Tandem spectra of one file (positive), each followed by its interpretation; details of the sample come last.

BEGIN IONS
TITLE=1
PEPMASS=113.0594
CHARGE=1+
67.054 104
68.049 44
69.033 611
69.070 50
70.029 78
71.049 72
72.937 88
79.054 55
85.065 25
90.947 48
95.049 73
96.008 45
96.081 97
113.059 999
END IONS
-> Composition C6H9O2+; not identified further. Confidence 1.00. Elutes at 143 s.
Ranked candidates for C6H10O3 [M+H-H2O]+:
0.14 (Hydroxyethyl)methacrylate, C=C(C)C(=O)OCCO
0.86 none of these
Annotated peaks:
67.054 C5H7+ (loss of CH2O2)
69.033 C4H5O+ (loss of C2H4O)
69.070 C5H9+ (loss of CO2)
71.049 C4H7O+ (loss of C2H2O)
85.065 C5H9O+ (loss of CO)
95.049 C6H7O+ (loss of H2O)
113.059 C6H9O2+ precursor

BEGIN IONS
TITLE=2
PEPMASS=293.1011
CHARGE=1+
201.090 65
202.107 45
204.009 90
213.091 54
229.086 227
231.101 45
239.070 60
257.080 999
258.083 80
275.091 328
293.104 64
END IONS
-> Tentative: Altenuene (C15H16O6, [M+H]+), COc1cc(O)c2c(c1)C1=CC(O)C(O)CC1(C)OC2=O, or a close isomer. Class: Benzopyrans. Elutes at 145 s.
Annotated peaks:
201.090 C13H13O2+ (loss of C2H4O4)
213.091 C14H13O2+ (loss of CH4O4)
229.086 C14H13O3+ (loss of CH2O2 + H2O)
231.101 C14H15O3+ (loss of CH2O3)
239.070 C15H11O3+ (loss of 3 H2O)
257.080 C15H13O4+ (loss of 2 H2O)
275.091 C15H15O5+ (loss of H2O)
293.104 C15H17O6+ precursor

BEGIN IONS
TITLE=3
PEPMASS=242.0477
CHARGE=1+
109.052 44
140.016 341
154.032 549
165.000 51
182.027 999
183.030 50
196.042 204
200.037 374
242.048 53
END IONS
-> C10H12NO4S+; most likely C10H11NO4S as [M+H]+. No structure assigned. Confidence 0.99. Elutes at 157 s.
Ranked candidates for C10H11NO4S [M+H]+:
0.15 2-(5-acetamido-2-hydroxyphenyl)sulfanylacetic acid, CC(=O)Nc1ccc(O)c(SCC(=O)O)c1
0.09 CC(=O)Nc1cc(SCC(=O)O)ccc1O (in silico)
0.76 none of these
Annotated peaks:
140.016 C6H6NOS+
154.032 C7H8NOS+ (loss of C3H4O3)
165.000 C8H5O2S+ (loss of C2H7NO2)
182.027 C8H8NO2S+ (loss of C2H4O2)
196.042 C9H10NO2S+ (loss of CH2O2)
200.037 C8H10NO3S+ (loss of C2H2O)
242.048 C10H12NO4S+ precursor

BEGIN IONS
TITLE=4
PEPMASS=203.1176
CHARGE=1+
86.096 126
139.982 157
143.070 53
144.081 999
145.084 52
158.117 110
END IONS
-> C12H15N2O+; most likely C12H14N2O as [M+H]+. No structure assigned. Likely class: Indoles and derivatives. Confidence 0.92. Elutes at 149 s.
Ranked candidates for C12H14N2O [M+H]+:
0.19 N-Acetyltryptamine, CC(=O)NCCc1c[nH]c2ccccc12
0.81 none of these
Annotated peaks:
144.081 C10H10N+ (loss of C2H5NO)

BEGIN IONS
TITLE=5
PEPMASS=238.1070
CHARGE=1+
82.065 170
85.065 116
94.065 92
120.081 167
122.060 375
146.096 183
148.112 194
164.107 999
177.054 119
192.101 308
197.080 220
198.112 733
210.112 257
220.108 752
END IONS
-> Composition C12H16NO4+; not identified further. Confidence 0.98. Elutes at 151 s.
Ranked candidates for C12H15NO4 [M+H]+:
0.13 CC1OC(=O)C(n2c(C=O)ccc2CO)C1C
0.87 none of these
Annotated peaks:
82.065 C5H8N+
85.065 C5H9O+
94.065 C6H8N+
120.081 C8H10N+
122.060 C7H8NO+
146.096 C10H12N+ (loss of C2H4O4)
148.112 C10H14N+ (loss of C2H2O4)
164.107 C10H14NO+ (loss of C2H2O3)
177.054 C10H9O3+ (loss of C2H7NO)
192.101 C11H14NO2+ (loss of CH2O2)
197.080 C10H13O4+ (loss of C2H3N)
210.112 C11H16NO3+ (loss of CO)

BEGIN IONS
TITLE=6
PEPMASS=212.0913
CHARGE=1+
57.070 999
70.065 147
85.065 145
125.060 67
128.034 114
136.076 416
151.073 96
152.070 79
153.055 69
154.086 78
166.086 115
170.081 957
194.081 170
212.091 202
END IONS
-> C10H14NO4+; most likely C10H13NO4 as [M+H]+. No structure assigned. Confidence 0.74. Elutes at 152 s.
Annotated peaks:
57.070 C4H9+
70.065 C4H8N+
85.065 C5H9O+
125.060 C7H9O2+ (loss of C3H5NO2)
128.034 C5H6NO3+ (loss of C5H8O)
136.076 C8H10NO+ (loss of C2H4O3)
152.070 C8H10NO2+ (loss of C2H4O2)
153.055 C8H9O3+ (loss of C2H5NO)
154.086 C8H12NO2+ (loss of C2H2O2)
166.086 C9H12NO2+ (loss of CH2O2)
170.081 C8H12NO3+ (loss of C2H2O)
194.081 C10H12NO3+ (loss of H2O)
212.091 C10H14NO4+ precursor

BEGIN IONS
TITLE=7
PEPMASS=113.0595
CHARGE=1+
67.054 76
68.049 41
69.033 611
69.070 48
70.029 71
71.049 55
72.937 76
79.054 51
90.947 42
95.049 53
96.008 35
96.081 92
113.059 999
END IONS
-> Composition C6H9O2+; not identified further. Confidence 1.00. Elutes at 155 s.
Ranked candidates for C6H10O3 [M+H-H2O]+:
0.14 (Hydroxyethyl)methacrylate, C=C(C)C(=O)OCCO
0.86 none of these
Annotated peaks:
67.054 C5H7+ (loss of CH2O2)
69.033 C4H5O+ (loss of C2H4O)
69.070 C5H9+ (loss of CO2)
71.049 C4H7O+ (loss of C2H2O)
95.049 C6H7O+ (loss of H2O)
113.059 C6H9O2+ precursor

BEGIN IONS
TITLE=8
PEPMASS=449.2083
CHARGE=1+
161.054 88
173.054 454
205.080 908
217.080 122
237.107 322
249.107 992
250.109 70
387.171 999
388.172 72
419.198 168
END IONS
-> No confident match or formula. Elutes at 149 s.

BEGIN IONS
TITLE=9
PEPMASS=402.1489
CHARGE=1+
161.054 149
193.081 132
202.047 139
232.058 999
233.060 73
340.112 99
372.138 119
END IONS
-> Unassigned. Elutes at 143 s.

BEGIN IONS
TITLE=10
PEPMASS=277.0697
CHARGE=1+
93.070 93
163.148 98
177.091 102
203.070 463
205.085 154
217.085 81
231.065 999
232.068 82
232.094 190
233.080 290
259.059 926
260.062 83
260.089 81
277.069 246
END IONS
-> C14H13O6+; most likely C14H12O6 as [M+H]+. No structure assigned. Confidence 0.94. Elutes at 145 s.
Annotated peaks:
93.070 C7H9+
177.091 C11H13O2+ (loss of C3O4)
203.070 C12H11O3+ (loss of C2H2O3)
205.085 C12H13O3+ (loss of C2O3)
231.065 C13H11O4+ (loss of CH2O2)
233.080 C13H13O4+ (loss of CO2)
259.059 C14H11O5+ (loss of H2O)
277.069 C14H13O6+ precursor

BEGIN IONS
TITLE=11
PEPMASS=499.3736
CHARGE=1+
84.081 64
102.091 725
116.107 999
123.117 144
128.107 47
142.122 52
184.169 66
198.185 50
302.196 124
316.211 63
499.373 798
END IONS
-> C27H51N2O6+; most likely C27H50N2O6 as [M+H]+. No structure assigned. Confidence 0.97. Elutes at 145 s.
Annotated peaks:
84.081 C5H10N+
102.091 C5H12NO+
116.107 C6H14NO+
123.117 C9H15+
128.107 C7H14NO+
142.122 C8H16NO+
184.169 C11H22NO+
198.185 C12H24NO+
302.196 C15H28NO5+
316.211 C16H30NO5+
499.373 C27H51N2O6+ precursor

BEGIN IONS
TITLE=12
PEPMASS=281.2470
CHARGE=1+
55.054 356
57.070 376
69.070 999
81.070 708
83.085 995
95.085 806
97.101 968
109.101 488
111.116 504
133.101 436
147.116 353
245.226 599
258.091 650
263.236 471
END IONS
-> Composition C18H33O2+; not identified further. Likely class: Fatty Acyls. Confidence 1.00. Elutes at 152 s.
Annotated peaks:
55.054 C4H7+
57.070 C4H9+
69.070 C5H9+
81.070 C6H9+
83.085 C6H11+
95.085 C7H11+
97.101 C7H13+
109.101 C8H13+
111.116 C8H15+
133.101 C10H13+
147.116 C11H15+
245.226 C18H29+ (loss of 2 H2O)
263.236 C18H31O+ (loss of H2O)

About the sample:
Organism: Alternaria
MS platform: Q Exactive
Sample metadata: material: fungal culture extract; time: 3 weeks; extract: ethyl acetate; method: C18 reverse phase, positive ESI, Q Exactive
Project: Chemical and Genetic Fungal Diversity
Tags: LCMS, ALTERNARIA
